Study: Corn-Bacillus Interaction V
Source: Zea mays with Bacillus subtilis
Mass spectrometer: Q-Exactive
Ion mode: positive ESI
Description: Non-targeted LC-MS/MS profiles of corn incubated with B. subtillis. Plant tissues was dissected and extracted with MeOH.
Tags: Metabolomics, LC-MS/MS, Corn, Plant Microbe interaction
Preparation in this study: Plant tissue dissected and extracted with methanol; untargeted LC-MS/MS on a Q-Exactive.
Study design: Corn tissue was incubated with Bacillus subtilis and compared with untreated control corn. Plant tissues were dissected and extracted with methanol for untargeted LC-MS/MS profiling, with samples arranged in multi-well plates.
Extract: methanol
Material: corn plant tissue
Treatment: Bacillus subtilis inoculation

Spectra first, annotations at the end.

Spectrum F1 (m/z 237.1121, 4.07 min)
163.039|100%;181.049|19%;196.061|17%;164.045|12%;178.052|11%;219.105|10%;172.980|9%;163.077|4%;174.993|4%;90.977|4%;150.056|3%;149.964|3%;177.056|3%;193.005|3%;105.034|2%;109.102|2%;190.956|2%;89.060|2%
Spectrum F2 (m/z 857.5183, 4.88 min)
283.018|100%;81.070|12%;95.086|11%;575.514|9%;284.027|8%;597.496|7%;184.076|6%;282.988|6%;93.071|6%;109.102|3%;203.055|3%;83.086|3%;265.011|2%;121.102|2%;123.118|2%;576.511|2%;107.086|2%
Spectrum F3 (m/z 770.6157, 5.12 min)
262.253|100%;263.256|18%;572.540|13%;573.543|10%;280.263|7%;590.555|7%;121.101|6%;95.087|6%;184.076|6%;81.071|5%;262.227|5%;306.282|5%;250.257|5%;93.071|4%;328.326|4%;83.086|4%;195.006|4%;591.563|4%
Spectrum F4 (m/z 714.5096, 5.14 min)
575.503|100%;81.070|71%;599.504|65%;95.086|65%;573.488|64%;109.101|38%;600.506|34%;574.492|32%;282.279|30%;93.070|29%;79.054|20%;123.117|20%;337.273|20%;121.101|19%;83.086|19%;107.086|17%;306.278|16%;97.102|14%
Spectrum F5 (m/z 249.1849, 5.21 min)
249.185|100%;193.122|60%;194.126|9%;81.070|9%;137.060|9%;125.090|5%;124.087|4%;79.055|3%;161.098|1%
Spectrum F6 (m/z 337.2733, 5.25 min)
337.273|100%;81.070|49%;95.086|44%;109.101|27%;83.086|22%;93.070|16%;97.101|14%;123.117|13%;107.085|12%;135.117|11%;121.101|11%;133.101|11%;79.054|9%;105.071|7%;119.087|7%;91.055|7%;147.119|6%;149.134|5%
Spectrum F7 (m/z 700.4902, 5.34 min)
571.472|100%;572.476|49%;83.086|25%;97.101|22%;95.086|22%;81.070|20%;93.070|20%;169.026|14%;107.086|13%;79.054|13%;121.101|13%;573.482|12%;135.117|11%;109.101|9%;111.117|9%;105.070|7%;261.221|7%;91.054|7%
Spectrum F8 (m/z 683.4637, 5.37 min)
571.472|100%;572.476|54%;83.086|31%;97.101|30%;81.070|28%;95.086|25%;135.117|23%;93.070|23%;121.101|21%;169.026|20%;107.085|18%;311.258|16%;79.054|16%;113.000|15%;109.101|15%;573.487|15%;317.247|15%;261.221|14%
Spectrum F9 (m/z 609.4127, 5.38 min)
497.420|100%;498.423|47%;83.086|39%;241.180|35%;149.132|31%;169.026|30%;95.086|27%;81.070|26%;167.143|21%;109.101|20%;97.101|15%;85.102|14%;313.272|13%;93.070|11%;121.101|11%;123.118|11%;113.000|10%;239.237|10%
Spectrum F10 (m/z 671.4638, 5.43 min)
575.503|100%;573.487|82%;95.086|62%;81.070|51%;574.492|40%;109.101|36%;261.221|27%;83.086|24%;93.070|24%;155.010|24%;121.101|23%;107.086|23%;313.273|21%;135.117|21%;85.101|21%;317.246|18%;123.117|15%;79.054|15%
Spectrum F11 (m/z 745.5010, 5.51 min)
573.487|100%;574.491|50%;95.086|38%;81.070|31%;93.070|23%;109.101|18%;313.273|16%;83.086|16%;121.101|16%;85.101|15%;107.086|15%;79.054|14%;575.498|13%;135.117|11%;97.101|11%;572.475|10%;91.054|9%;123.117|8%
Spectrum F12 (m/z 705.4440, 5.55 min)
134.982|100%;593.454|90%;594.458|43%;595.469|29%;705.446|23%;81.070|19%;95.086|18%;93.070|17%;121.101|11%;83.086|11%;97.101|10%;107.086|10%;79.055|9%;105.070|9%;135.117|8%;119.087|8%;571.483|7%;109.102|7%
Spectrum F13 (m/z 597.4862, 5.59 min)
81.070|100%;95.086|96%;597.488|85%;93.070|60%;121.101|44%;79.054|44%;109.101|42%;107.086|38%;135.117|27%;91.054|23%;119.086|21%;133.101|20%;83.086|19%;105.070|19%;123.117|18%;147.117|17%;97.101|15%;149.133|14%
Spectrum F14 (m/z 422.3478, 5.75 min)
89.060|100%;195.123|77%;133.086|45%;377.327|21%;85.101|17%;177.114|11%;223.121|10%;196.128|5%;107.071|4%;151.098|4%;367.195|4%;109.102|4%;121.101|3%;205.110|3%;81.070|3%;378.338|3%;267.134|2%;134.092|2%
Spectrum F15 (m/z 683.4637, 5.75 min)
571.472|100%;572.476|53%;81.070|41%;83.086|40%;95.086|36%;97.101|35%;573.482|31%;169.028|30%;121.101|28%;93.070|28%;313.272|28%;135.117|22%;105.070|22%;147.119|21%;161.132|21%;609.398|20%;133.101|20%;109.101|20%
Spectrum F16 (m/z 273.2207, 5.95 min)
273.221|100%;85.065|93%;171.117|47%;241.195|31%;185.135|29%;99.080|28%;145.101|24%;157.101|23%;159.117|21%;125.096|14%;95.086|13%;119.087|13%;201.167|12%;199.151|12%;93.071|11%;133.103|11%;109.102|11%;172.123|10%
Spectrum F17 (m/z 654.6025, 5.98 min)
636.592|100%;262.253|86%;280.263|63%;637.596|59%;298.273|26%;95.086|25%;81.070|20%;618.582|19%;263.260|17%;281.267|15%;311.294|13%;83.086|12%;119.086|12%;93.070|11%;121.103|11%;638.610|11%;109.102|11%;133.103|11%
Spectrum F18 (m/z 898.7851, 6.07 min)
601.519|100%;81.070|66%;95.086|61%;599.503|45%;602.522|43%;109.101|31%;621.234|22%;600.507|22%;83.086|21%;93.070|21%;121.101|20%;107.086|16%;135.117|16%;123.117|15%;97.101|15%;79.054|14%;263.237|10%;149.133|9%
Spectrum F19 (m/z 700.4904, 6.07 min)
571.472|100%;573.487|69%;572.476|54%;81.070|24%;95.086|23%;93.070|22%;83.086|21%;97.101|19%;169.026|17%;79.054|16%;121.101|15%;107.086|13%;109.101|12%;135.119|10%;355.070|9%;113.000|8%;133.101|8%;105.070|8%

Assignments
F1 (237.1121): C13H17O4+; most likely C13H16O4 as [M+H]+. No structure assigned.
Candidates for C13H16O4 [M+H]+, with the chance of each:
butyl (E)-3-(3,4-dihydroxyphenyl)prop-2-enoate, CCCCOC(=O)C=Cc1ccc(O)c(O)c1: 0.17
tert-butyl (E)-3-(3,4-dihydroxyphenyl)prop-2-enoate, CC(C)(C)OC(=O)C=Cc1ccc(O)c(O)c1: 0.07
2-methylpropyl 3-(3,4-dihydroxyphenyl)prop-2-enoate, CC(C)COC(=O)C=Cc1ccc(O)c(O)c1: 0.03
something else: 0.73
Peak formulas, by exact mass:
163.039 = C9H7O3+ loss of C4H10O
181.049 = C9H9O4+ loss of C4H8
F2 (857.5183): C43H79NaO13P+; most likely C43H79O13P as [M+Na]+. No structure assigned. Likely class: Glycerophospholipids. (p = 0.92).
Peak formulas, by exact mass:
81.070 = C6H9+
93.071 = C7H9+
95.086 = C7H11+
283.018 = C6H13NaO9P+
597.496 = C34H71NaO4P+
F3 (770.6157): C44H84NO9+; most likely C44H83NO9 as [M+H]+. No structure assigned. Likely class: Sphingolipids.
Peak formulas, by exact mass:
81.071 = C6H9+
83.086 = C6H11+
93.071 = C7H9+
95.087 = C7H11+
121.101 = C9H13+
184.076 = C12H10NO+
262.253 = C18H32N+
280.263 = C18H34NO+
572.540 = C38H70NO2+
F4 (714.5096): phosphatidylethanolamine; PE 34:3; C39H72NO8P; [M+H]+.
Peak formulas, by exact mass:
79.054 = C6H7+
81.070 = C6H9+
83.086 = C6H11+
93.070 = C7H9+
95.086 = C7H11+
97.102 = C7H13+
107.086 = C8H11+
109.101 = C8H13+
121.101 = C9H13+
123.117 = C9H15+
282.279 = C18H36NO+
306.278 = C20H36NO+
337.273 = C21H37O3+
573.488 = C37H65O4+
575.503 = C37H67O4+
F5 (249.1849): C16H25O2+; most likely C16H24O2 as [M+H]+. No structure assigned.
Candidates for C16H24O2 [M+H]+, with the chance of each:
3',5'-Bis(tert-butyl)-4'-hydroxyacetophenone, CC(=O)c1cc(C(C)(C)C)c(O)c(C(C)(C)C)c1: 0.36
something else: 0.64
Peak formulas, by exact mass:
79.055 = C6H7+
81.070 = C6H9+
137.060 = C8H9O2+
193.122 = C12H17O2+ loss of C4H8
249.185 = precursor
F6 (337.2733): Ion formula C21H37O3+; adduct and structure open. Possibly formed in the source. (p = 1.00).
Peak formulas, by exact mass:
79.054 = C6H7+
81.070 = C6H9+
83.086 = C6H11+
91.055 = C7H7+
93.070 = C7H9+
95.086 = C7H11+
97.101 = C7H13+
105.071 = C8H9+
107.085 = C8H11+
109.101 = C8H13+
121.101 = C9H13+
123.117 = C9H15+
133.101 = C10H13+
135.117 = C10H15+
337.273 = precursor
F7 (700.4902): C38H71NO8P+; most likely C38H67O8P as [M+NH4]+. No structure assigned. (p = 0.90).
Candidates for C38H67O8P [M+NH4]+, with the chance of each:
CCC=CCC=CCC=CCCCCCCCC(=O)OC(COC(=O)CCCCCCCC=CCCCCCC)COP(=O)(O)OC: 0.30
CCC=CCC=CCC=CCC=CCCCCCCC(=O)OC(COC(=O)CCCCCCCCCCCCC)COP(=O)(O)OC: 0.04
CCC=CCC=CCC=CCCCCCCCC(=O)OCC(COP(=O)(O)OC)OC(=O)CCCCCCCC=CCCCCCC (in silico): 0.03
something else: 0.63
Peak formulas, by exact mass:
79.054 = C6H7+
81.070 = C6H9+
83.086 = C6H11+
91.054 = C7H7+
93.070 = C7H9+
95.086 = C7H11+
97.101 = C7H13+
105.070 = C8H9+
107.086 = C8H11+
109.101 = C8H13+
111.117 = C8H15+
121.101 = C9H13+
135.117 = C10H15+
169.026 = C4H10O5P+
261.221 = C18H29O+
571.472 = C37H63O4+
F8 (683.4637): C38H68O8P+; most likely C38H67O8P as [M+H]+. No structure assigned. Likely class: Glycerophospholipids.
Candidates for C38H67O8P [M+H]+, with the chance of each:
CCC=CCC=CCC=CCCCCCCCC(=O)OC(COC(=O)CCCCCCCC=CCCCCCC)COP(=O)(O)OC: 0.30
CCC=CCC=CCC=CCCCCCCCCCC(=O)OC(COC(=O)CCCCCCCC=CCCCC)COP(=O)(O)OC: 0.03
CCC=CCC=CCC=CCCCCCCCC(=O)OCC(COP(=O)(O)OC)OC(=O)CCCCCCCC=CCCCCCC (in silico): 0.03
something else: 0.64
Peak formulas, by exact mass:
79.054 = C6H7+
81.070 = C6H9+
83.086 = C6H11+
93.070 = C7H9+
95.086 = C7H11+
97.101 = C7H13+
107.085 = C8H11+
109.101 = C8H13+
113.000 = CH6O4P+
121.101 = C9H13+
135.117 = C10H15+
169.026 = C4H10O5P+
261.221 = C18H29O+
311.258 = C19H35O3+
317.247 = C21H33O2+
571.472 = C37H63O4+
573.487 = C37H65O4+
F9 (609.4127): C31H62O9P+; most likely C31H61O9P as [M+H]+. No structure assigned. Likely class: Glycerophospholipids.
Candidates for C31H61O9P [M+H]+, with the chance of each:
CCCCCCCCCCCCCCCC(=O)OCC(COP(=O)(O)OC)OC(=O)CCCCCCCCCCO (in silico): 0.16
CCCCCCCCCCCCCCCC(=O)OC(COC(=O)CCCCCCCCCCO)COP(=O)(O)OC (in silico): 0.03
something else: 0.81
Peak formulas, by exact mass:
81.070 = C6H9+
83.086 = C6H11+
85.102 = C6H13+
93.070 = C7H9+
95.086 = C7H11+
97.101 = C7H13+
109.101 = C8H13+
113.000 = CH6O4P+
121.101 = C9H13+
149.132 = C11H17+
167.143 = C11H19O+
169.026 = C4H10O5P+
239.237 = C16H31O+
241.180 = C14H25O3+
313.272 = C19H37O3+
497.420 = C30H57O5+
F10 (671.4638): C37H68O8P+; most likely C37H67O8P as [M+H]+. No structure assigned. Likely class: Glycerophospholipids.
Peak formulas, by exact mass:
79.054 = C6H7+
81.070 = C6H9+
83.086 = C6H11+
85.101 = C6H13+
93.070 = C7H9+
95.086 = C7H11+
107.086 = C8H11+
109.101 = C8H13+
121.101 = C9H13+
123.117 = C9H15+
135.117 = C10H15+
155.010 = C3H8O5P+
261.221 = C18H29O+
313.273 = C19H37O3+
317.246 = C21H33O2+
573.487 = C37H65O4+ loss of H3PO4
575.503 = C37H67O4+ loss of HO4P
F11 (745.5010): C40H74O10P+; most likely C40H73O10P as [M+H]+. No structure assigned. Likely class: Glycerophospholipids. (p = 0.97).
Peak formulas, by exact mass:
79.054 = C6H7+
81.070 = C6H9+
83.086 = C6H11+
85.101 = C6H13+
91.054 = C7H7+
93.070 = C7H9+
95.086 = C7H11+
97.101 = C7H13+
107.086 = C8H11+
109.101 = C8H13+
121.101 = C9H13+
123.117 = C9H15+
135.117 = C10H15+
313.273 = C19H37O3+
573.487 = C37H65O4+
F12 (705.4440): [M+Na]+ of C38H67O8P: CCC=CCC=CCC=CCCCCCCCC(=O)OC(COC(=O)CCCCCCCC=CCCCCCC)COP(=O)(O)OC, or an isomer much like it. Likely class: Glycerophospholipids. (p = 0.91).
Candidates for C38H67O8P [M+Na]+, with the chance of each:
CCC=CCC=CCC=CCCCCCCCC(=O)OC(COC(=O)CCCCCCCC=CCCCCCC)COP(=O)(O)OC: 0.07
CCC=CCC=CCC=CCCCCCCCCCC(=O)OC(COC(=O)CCCCCCCC=CCCCC)COP(=O)(O)OC: 0.04
something else: 0.89
Peak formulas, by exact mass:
79.055 = C6H7+
81.070 = C6H9+
83.086 = C6H11+
93.070 = C7H9+
95.086 = C7H11+
97.101 = C7H13+
105.070 = C8H9+
107.086 = C8H11+
121.101 = C9H13+
134.982 = CH5NaO4P+
135.117 = C10H15+
595.469 = C37H64NaO4+
705.446 = precursor
F13 (597.4862): Ion formula C39H65O4+; adduct and structure open. Likely class: Glycerolipids. (p = 1.00).
Peak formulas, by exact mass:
79.054 = C6H7+
81.070 = C6H9+
83.086 = C6H11+
91.054 = C7H7+
93.070 = C7H9+
95.086 = C7H11+
97.101 = C7H13+
105.070 = C8H9+
107.086 = C8H11+
109.101 = C8H13+
119.086 = C9H11+
121.101 = C9H13+
123.117 = C9H15+
133.101 = C10H13+
135.117 = C10H15+
147.117 = C11H15+
149.133 = C11H17+
597.488 = precursor
F14 (422.3478): C22H48NO6+; most likely C22H44O6 as [M+NH4]+. No structure assigned. Likely class: Carboxylic acids and derivatives. (p = 0.94).
Candidates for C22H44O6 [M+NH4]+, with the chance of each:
CCCCCCCCCCCCCOCCOCCOCCOCCOC=O (in silico): 0.12
something else: 0.88
Peak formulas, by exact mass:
85.101 = C6H13+
107.071 = C4H11O3+
195.123 = C8H19O5+
377.327 = C21H45O5+ loss of CH3NO
F15 (683.4637): C38H68O8P+; most likely C38H67O8P as [M+H]+. No structure assigned. Likely class: Glycerophospholipids.
Candidates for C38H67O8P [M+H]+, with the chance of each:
CCC=CCC=CCC=CCCCCCCCC(=O)OC(COC(=O)CCCCCCCC=CCCCCCC)COP(=O)(O)OC: 0.30
CCC=CCC=CCC=CCCCCCCCCCC(=O)OC(COC(=O)CCCCCCCC=CCCCC)COP(=O)(O)OC: 0.03
CCC=CCC=CCC=CCCCCCCCC(=O)OCC(COP(=O)(O)OC)OC(=O)CCCCCCCC=CCCCCCC (in silico): 0.03
something else: 0.64
Peak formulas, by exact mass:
81.070 = C6H9+
83.086 = C6H11+
93.070 = C7H9+
95.086 = C7H11+
97.101 = C7H13+
105.070 = C8H9+
109.101 = C8H13+
121.101 = C9H13+
133.101 = C10H13+
135.117 = C10H15+
161.132 = C12H17+
313.272 = C19H37O3+
571.472 = C37H63O4+
F16 (273.2207): Ion formula C19H29O+; adduct and structure open.
Peak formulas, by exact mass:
85.065 = C5H9O+
95.086 = C7H11+
99.080 = C6H11O+
125.096 = C8H13O+
145.101 = C11H13+
157.101 = C12H13+
159.117 = C12H15+
171.117 = C13H15+
241.195 = C18H25+ loss of CH4O
273.221 = precursor
F17 (654.6025): Ion formula C40H80NO5+; adduct and structure open. Likely class: Sphingolipids. (p = 0.99).
Peak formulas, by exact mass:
81.070 = C6H9+
83.086 = C6H11+
93.070 = C7H9+
95.086 = C7H11+
119.086 = C9H11+
262.253 = C18H32N+
280.263 = C18H34NO+
298.273 = C18H36NO2+
311.294 = C20H39O2+
618.582 = C40H76NO3+ loss of 2 H2O
636.592 = C40H78NO4+ loss of H2O
F18 (898.7851): [M+NH4]+ of TG 54:5, C57H100O6 (rule-based lipid annotation).
Peak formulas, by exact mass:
79.054 = C6H7+
81.070 = C6H9+
83.086 = C6H11+
93.070 = C7H9+
95.086 = C7H11+
97.101 = C7H13+
107.086 = C8H11+
109.101 = C8H13+
121.101 = C9H13+
123.117 = C9H15+
135.117 = C10H15+
149.133 = C11H17+
263.237 = C18H31O+
599.503 = C39H67O4+
601.519 = C39H69O4+
F19 (700.4904): C38H71NO8P+; most likely C38H67O8P as [M+NH4]+. No structure assigned.
Candidates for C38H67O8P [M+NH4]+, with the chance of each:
CCC=CCC=CCC=CCCCCCCCC(=O)OC(COC(=O)CCCCCCCC=CCCCCCC)COP(=O)(O)OC: 0.30
CCC=CCC=CCC=CCC=CCCCCCCC(=O)OC(COC(=O)CCCCCCCCCCCCC)COP(=O)(O)OC: 0.04
CCC=CCC=CCC=CCCCCCCCC(=O)OCC(COP(=O)(O)OC)OC(=O)CCCCCCCC=CCCCCCC (in silico): 0.03
something else: 0.63
Peak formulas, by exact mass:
79.054 = C6H7+
81.070 = C6H9+
83.086 = C6H11+
93.070 = C7H9+
95.086 = C7H11+
97.101 = C7H13+
105.070 = C8H9+
107.086 = C8H11+
109.101 = C8H13+
113.000 = CH6O4P+
121.101 = C9H13+
133.101 = C10H13+
169.026 = C4H10O5P+
571.472 = C37H63O4+
573.487 = C37H65O4+
